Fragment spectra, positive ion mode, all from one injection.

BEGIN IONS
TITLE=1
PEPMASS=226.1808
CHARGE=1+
173.133 100 C13H17+ (2 H2O + NH3 lost)
81.070 85 C6H9+ (C7H15NO2 lost)
95.086 85 C7H11+ (C6H13NO2 lost)
226.180 73 precursor
107.086 58 C8H11+ (C5H13NO2 lost)
163.148 45 C12H19+ (CH5NO2 lost)
131.086 37 C10H11+ (C3H13NO2 lost)
180.175 34 C12H22N+ (CH2O2 lost)
93.070 31 C7H9+ (C6H15NO2 lost)
191.144 30 C13H19O+ (H2O + NH3 lost)
209.155 30 C13H21O2+ (NH3 lost)
67.054 29
121.101 26 C9H13+ (C4H11NO2 lost)
83.086 24 C6H11+ (C7H13NO2 lost)
149.133 23 C11H17+ (C2H7NO2 lost)
147.117 20 C11H15+ (C2H9NO2 lost)
208.098 10
109.101 10 C8H13+ (C5H11NO2 lost)
111.081 10 C7H11O+ (C6H13NO lost)
97.101 9 C7H13+ (C6H11NO2 lost)
97.065 9 C6H9O+ (C7H15NO lost)
114.092 8 C6H12NO+ (C7H12O lost)
181.172 8
91.054 8 C7H7+ (C6H17NO2 lost)
69.070 8
86.097 8
109.065 7
83.049 7 C5H7O+ (C8H17NO lost)
END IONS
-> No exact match. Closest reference: Brassylic acid, O=C(O)CCCCCCCCCCCC(=O)O ([M+H-H2O]+ 227.1642), shifted by -0.9840 (+HN -O). (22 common, 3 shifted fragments) That gives C13H24NO2+. The scaffold is a hypothesis. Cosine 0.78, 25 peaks. RT = 2.9 min CE 30.

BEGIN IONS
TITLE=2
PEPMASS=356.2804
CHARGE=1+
85.029 100 C4H5O2+
356.280 84 precursor
297.206 13 C17H29O4+ (C3H9N lost)
60.081 11 C3H10N+
97.101 3
144.102 3
83.086 2
END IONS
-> Level 3: CAR 13:1 | C20H37NO4 | [M+H]+. RT = 4.1 min CE 30.

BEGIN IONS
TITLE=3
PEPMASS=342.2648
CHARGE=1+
85.029 100 C4H5O2+
342.265 67 precursor
283.192 15 C16H27O4+ (C3H9N lost)
60.081 10 C3H10N+
181.159 6 C12H21O+ (C7H15NO3 lost)
144.102 4
END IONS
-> CAR 12:1, C19H35NO4, [M+H]+; acylcarnitine by its class-specific fragments. RT = 4.2 min CE 30.

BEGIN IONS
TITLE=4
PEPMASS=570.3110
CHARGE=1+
570.311 100 precursor
412.322 85 C27H42NO2+ (C2H6O6S lost)
510.289 66 C27H44NO6S+ (C2H4O2 lost)
255.211 32 C19H27+
394.311 24 C27H40NO+ (C2H8O7S lost)
472.343 19 C29H46NO4+ (H2O4S lost)
353.179 17 C19H29O4S+
430.332 16 C27H44NO3+ (C2H4O5S lost)
365.285 13 C26H37O+
463.253 11 C26H39O5S+ (C3H9NO3 lost)
492.278 11 C27H42NO5S+ (C2H6O3 lost)
454.332 11
70.065 9 C4H8N+
161.133 8 C12H17+
552.301 7 C29H46NO7S+ (H2O lost)
383.297 4 C26H39O2+ (C3H9NO6S lost)
121.065 4 C8H9O+
490.354 4 C29H48NO5+ (SO3 lost)
165.092 4 C10H13O2+
161.097 3 C11H13O+
273.222 3
100.076 3
178.124 3
159.117 2
145.101 2
END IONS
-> C29H48NO8S+; most likely C29H47NO8S as [M+H]+. No structure assigned. Likely class: Steroids and steroid derivatives. RT = 3.0 min CE 30.

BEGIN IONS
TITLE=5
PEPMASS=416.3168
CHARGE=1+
416.317 100 precursor
76.039 82 C2H6NO2+
323.274 50 C24H35+ (C2H7NO3 lost)
341.285 43 C24H37O+ (C2H5NO2 lost)
135.117 15 C10H15+
85.065 15 C5H9O+
95.086 13 C7H11+
81.070 13 C6H9+
213.164 12 C16H21+
149.133 11 C11H17+
107.086 10 C8H11+
161.133 10 C12H17+
121.101 9 C9H13+
109.102 9 C8H13+
119.086 8 C9H11+
163.148 8 C12H19+
227.180 8 C17H23+ (C9H19NO3 lost)
147.117 8 C11H15+
159.117 7 C12H15+
187.148 7 C14H19+
189.164 7 C14H21+
158.081 7 C7H12NO3+
215.180 6 C16H23+
177.128 6 C12H17O+
229.196 6 C17H25+ (C9H17NO3 lost)
241.196 6 C18H25+ (C8H17NO3 lost)
201.164 6 C15H21+
175.148 6 C13H19+
END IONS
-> Ion formula C26H42NO3+; adduct and structure open. Likely class: Steroids and steroid derivatives. Possibly formed in the source. RT = 2.6 min CE 30.

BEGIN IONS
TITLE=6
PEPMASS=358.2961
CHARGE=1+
85.029 100 C4H5O2+
358.296 73 precursor
299.222 13 C17H31O4+ (C3H9N lost)
60.081 12 C3H10N+
197.191 6 C13H25O+ (C7H15NO3 lost)
57.070 3
85.101 2
71.086 2
END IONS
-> [M+H]+ of CAR 13:0, C20H39NO4 (rule-based lipid annotation). RT = 3.7 min CE 30.

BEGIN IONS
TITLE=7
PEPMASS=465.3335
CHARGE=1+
430.296 100 C26H40NO4+ (H2O + NH3 lost)
337.253 41 C24H33O+ (C2H12N2O4 lost)
76.039 33 C2H6NO2+
448.307 29 C26H42NO5+ (NH3 lost)
355.264 23 C24H35O2+ (C2H10N2O3 lost)
412.284 11
319.242 8 C24H31+ (C2H14N2O5 lost)
354.996 5
197.133 5 C15H17+
166.139 5
100.917 5
END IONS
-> C26H45N2O5+; most likely C26H41NO5 as [M+NH4]+. No structure assigned. Likely class: Steroids and steroid derivatives. RT = 3.7 min CE 30.
Candidates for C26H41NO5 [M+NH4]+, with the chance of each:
  7-oxo-glycolithocholate, CC(CCC(=O)NCC(=O)O)C1CCC2C3C(=O)CC4CC(O)CCC4(C)C3CCC12C: 0.49
  CC(CCC(=O)NCC(=O)O)C1CCC2C3CCC4CC(O)CCC4(C)C3CC(=O)C12C (in silico): 0.04
  other: 0.47

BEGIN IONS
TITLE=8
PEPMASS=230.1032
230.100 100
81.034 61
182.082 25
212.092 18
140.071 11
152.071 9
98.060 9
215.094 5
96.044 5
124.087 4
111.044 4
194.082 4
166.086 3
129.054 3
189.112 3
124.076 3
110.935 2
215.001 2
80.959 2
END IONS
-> Unknown. RT = 3.4 min CE 30.

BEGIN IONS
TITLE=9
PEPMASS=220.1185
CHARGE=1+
90.055 100 C3H8NO2+ (C6H10O3 lost)
220.118 53 precursor
202.108 38 C9H16NO4+ (H2O lost)
184.097 24 C9H14NO3+ (2 H2O lost)
116.034 16 C4H6NO3+ (*C(=O)NCCC(=O)O)
103.076 8 C5H11O2+ (*C(O)C(C)(C)CO)
124.076 8 C7H10NO+ (C2H8O4 lost)
72.045 7 C3H6NO+ (C6H12O4 lost)
98.024 6 C4H4NO2+ (C5H14O3 lost)
85.065 6 C5H9O+ (C4H9NO4 lost)
142.087 5 C7H12NO2+ (C2H6O3 lost)
69.070 3 C5H9+ (C4H9NO5 lost)
95.049 3 C6H7O+ (C3H11NO4 lost)
166.087 3 C9H12NO2+ (3 H2O lost)
174.113 2 C8H16NO3+ (CH2O2 lost)
57.070 2 C4H9+ (C5H9NO5 lost)
59.050 2 C3H7O+ (C6H11NO4 lost)
100.040 2 C4H6NO2+ (C5H12O3 lost)
87.081 2 C5H11O+ (C4H7NO4 lost)
END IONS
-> Level 2: pantothenic acid | C9H17NO5 | [M+H]+ | CC(C)(CO)C(O)C(=O)NCCC(=O)O. Class: Organic oxygen compounds / Organooxygen compounds. RT = 3.6 min CE 30.

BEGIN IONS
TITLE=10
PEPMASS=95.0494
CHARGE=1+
95.049 100 precursor
67.055 80 C5H7+ (CO lost)
55.055 15
63.973 12
END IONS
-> Ion formula C6H7O+; adduct and structure open. RT = 3.9 min CE 30.

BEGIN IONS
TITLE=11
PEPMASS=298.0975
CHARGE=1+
136.062 100 C5H6N5+ protonated adenine
298.097 11 precursor
61.011 6 C2H5S+
145.032 4 C6H9O2S+ (C5H7N5O lost)
163.043 3 C6H11O3S+ (*C1OC(CSC)C(O)C1O)
END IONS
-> [M+H]+ of 5'-methylthioadenosine (C11H15N5O3S); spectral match. c12ncn(C3OC(CSC)C(O)C3O)c1ncnc2N. Compound class: 5-deoxyribonucleosides. RT = 2.6 min CE 30.

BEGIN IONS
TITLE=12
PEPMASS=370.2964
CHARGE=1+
85.029 100 C4H5O2+
370.296 70 precursor
60.081 12 C3H10N+
196.922 8
311.222 7 C18H31O4+ (C3H9N lost)
196.942 2
191.180 2
END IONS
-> CAR 14:1, C21H39NO4, [M+H]+; acylcarnitine by its class-specific fragments. RT = 3.7 min CE 30.

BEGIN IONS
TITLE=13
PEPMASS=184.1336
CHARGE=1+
184.134 100 precursor
81.034 14 C5H5O+ (C5H13NO lost)
95.049 5 C6H7O+ (C4H11NO lost)
104.107 2 C5H14NO+ (C5H4O lost)
72.081 2 C4H10N+ (C6H8O2 lost)
113.108 2
138.092 2 C8H12NO+ (C2H6O lost)
124.048 2
96.052 1
END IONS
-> Ion formula C10H18NO2+; adduct and structure open. RT = 2.6 min CE 30.

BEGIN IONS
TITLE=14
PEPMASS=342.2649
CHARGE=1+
85.029 100 C4H5O2+
342.265 77 precursor
283.190 20 C16H27O4+ (C3H9N lost)
60.081 9 C3H10N+
157.050 8 C7H9O4+ (C12H27N lost)
181.159 6 C12H21O+ (C7H15NO3 lost)
199.170 2
END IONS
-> acylcarnitine; CAR 12:1; C19H35NO4; [M+H]+. RT = 3.6 min CE 30.

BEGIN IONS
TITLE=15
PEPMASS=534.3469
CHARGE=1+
463.289 100 C27H43O4S+ (H9NO3 lost)
383.332 53
401.342 39
481.298 24 C27H45O5S+ (2 H2O + NH3 lost)
365.321 17
213.165 7 C16H21+
454.390 6 C27H52NO4+ (SO3 lost)
255.211 6 C19H27+
227.180 6 C17H23+
241.196 6 C18H25+
463.213 3
159.117 3
200.960 3
145.102 2
95.086 2
147.117 2
253.195 2
END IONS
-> C27H52NO7S+; most likely C27H48O7S as [M+NH4]+. No structure assigned. Likely class: Steroids and steroid derivatives. RT = 2.9 min CE 30.
Candidates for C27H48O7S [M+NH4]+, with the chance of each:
  CC(CCCC(C)C1CCC2C3C(O)CC4CC(O)CCC4(C)C3CC(O)C12C)COS(=O)(=O)O (in silico): 0.13
  other: 0.87

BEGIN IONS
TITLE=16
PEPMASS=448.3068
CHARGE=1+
309.258 100 C23H33+ (C3H9NO5 lost)
355.264 63 C24H35O2+ (C2H7NO3 lost)
448.307 58 precursor
337.253 30 C24H33O+ (C2H9NO4 lost)
145.102 29 C11H13+
430.296 29 C26H40NO4+ (H2O lost)
373.275 20 C24H37O3+ (C2H5NO2 lost)
149.133 11 C11H17+
412.286 11 C26H38NO3+ (2 H2O lost)
319.243 10 C24H31+ (C2H11NO5 lost)
215.180 9 C16H23+
199.149 9 C15H19+
201.164 7 C15H21+
213.165 7 C16H21+
245.154 6 C16H21O2+
147.117 6 C11H15+
161.133 5 C12H17+
76.039 5 C2H6NO2+
227.180 5 C17H23+
107.086 4 C8H11+
159.117 4 C12H15+
81.070 4
109.101 4
255.175 4
209.133 4
95.086 3
121.102 3
227.144 3
END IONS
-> Ion formula C26H42NO5+; adduct and structure open. Likely class: Steroids and steroid derivatives. RT = 3.9 min CE 30.

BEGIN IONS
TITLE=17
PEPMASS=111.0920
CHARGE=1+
111.092 100 precursor
70.065 18 C4H8N+ (C2H3N lost)
82.053 4
83.061 3 C4H7N2+ (C2H4 lost)
END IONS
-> Ion formula C6H11N2+; adduct and structure open. RT = 4.2 min CE 30.

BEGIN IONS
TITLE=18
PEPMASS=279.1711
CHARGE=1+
120.081 100 C8H10N+ (C7H13NO3 lost)
132.102 32 C6H14NO2+ (C9H9NO lost)
72.081 13 C4H10N+
279.171 11 precursor
219.150 6 C13H19N2O+ (C2H4O2 lost)
END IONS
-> C15H23N2O3+; most likely C15H22N2O3 as [M+H]+. No structure assigned. RT = 3.1 min CE 30.
Candidates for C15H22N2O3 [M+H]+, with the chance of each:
  COC(=O)C(NC(=O)C(N)Cc1ccccc1)C(C)C (in silico): 0.14
  other: 0.86

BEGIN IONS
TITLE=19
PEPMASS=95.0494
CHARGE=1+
95.049 100 precursor
67.054 24 C5H7+ (CO lost)
55.055 14
81.005 11
82.956 10
59.045 9
END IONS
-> Ion formula C6H7O+; adduct and structure open. RT = 3.3 min CE 30.
Candidates, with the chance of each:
  3-methyl-2-oxabicyclo[3.1.0]hexa-1(6),3-diene, CC1=CC2C=C2O1 as [M+H]+: 0.10
  2-Oxohexanoic acid, CCCCC(=O)C(=O)O as [M+H-2H2O]+: 0.06
  3-methylpenta-1,2,4-trien-1-one, C=CC(C)=C=C=O as [M+H]+: 0.03
  4-methylidenespiro[bicyclo[1.1.0]butane-2,2'-oxirane], C=C1C2C1C21CO1 as [M+H]+: 0.03
  other: 0.78

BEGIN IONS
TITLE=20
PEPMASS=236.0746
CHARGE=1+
219.048 100 C12H11O2S+ (NH3 lost)
141.001 14 C6H5O2S+ (*S(=O)(=O)c1ccccc1)
95.050 9 C6H7O+ (C6H7NOS lost)
176.108 9 C11H14NO+ (COS lost)
62.961 6
164.095 6
END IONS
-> C12H10O2S, seen as [M+NH4]+; assigned to Diphenylsulfone, O=S(=O)(c1ccccc1)c1ccccc1. Likely class: Benzene and substituted derivatives. RT = 2.9 min CE 30.
Candidates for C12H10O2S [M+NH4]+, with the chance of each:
  Diphenylsulfone, O=S(=O)(c1ccccc1)c1ccccc1: 0.94
  other: 0.06

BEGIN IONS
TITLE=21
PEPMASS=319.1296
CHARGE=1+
283.108 100 C16H15N2O3+ (2 H2O lost)
241.097 79 C14H13N2O2+ (C2H6O3 lost)
301.121 64
256.097 63 C15H14NO3+ (CH5NO2 lost)
255.113 60 C15H15N2O2+ (CH2O2 + H2O lost)
302.104 56
71.086 9 C5H11+
109.096 9
249.170 9
END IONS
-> C16H19N2O5+; most likely C16H18N2O5 as [M+H]+. No structure assigned. RT = 3.5 min CE 30.
Candidates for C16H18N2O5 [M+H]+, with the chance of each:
  C=CC1=C(C)C(=O)NC1(O)C=C1NC(=O)C(CCC(=O)O)=C1C: 0.19
  C=CC1=C(C)C(=O)NC1=CC1(O)NC(=O)C(CCC(=O)O)=C1C: 0.08
  C=CC1=C(C)C(O)(C=C2NC(=O)C(CCC(=O)O)=C2C)NC1=O: 0.06
  other: 0.67

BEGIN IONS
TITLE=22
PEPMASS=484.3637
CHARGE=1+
413.306 100 C27H41O3+ (H9NO3 lost)
431.317 43 C27H43O4+ (2 H2O + NH3 lost)
395.295 8 C27H39O2+ (H11NO4 lost)
197.935 7
197.953 4
161.132 3
346.110 3
166.183 3
END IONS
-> CC(CCCC(CO)C(=O)O)C1CCC2C3C(O)CC4CC(O)CCC4(C)C3CC(O)C12C or a close isomer (C27H46O6, [M+NH4]+). Likely class: Steroids and steroid derivatives. RT = 3.8 min CE 30.
Candidates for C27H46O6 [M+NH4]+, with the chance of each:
  CC(CCC(O)C(C)C(=O)O)C1CCC2C3C(O)CC4CC(O)CCC4(C)C3CC(O)C12C: 0.24
  CC(CCCC(CO)C(=O)O)C1CCC2C3C(O)CC4CC(O)CCC4(C)C3CC(O)C12C: 0.13
  CC(CC(O)CC(C)C1CCC2C3C(O)CC4CC(O)CCC4(C)C3CC(O)C12C)C(=O)O: 0.04
  CC(CCCC(C)C1CCC2C3C(O)CC4CC(O)C(O)CC4(C)C3CC(O)C12C)C(=O)O: 0.03
  other: 0.56

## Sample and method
Sample origin: Homo sapiens
Instrument: Thermo Q Exactive Plus Orbitrap
Material: jejunum lumen supernatant
Time: time point 8
Method: HILIC, positive mode
Sample metadata: factor: Time point 8
Study: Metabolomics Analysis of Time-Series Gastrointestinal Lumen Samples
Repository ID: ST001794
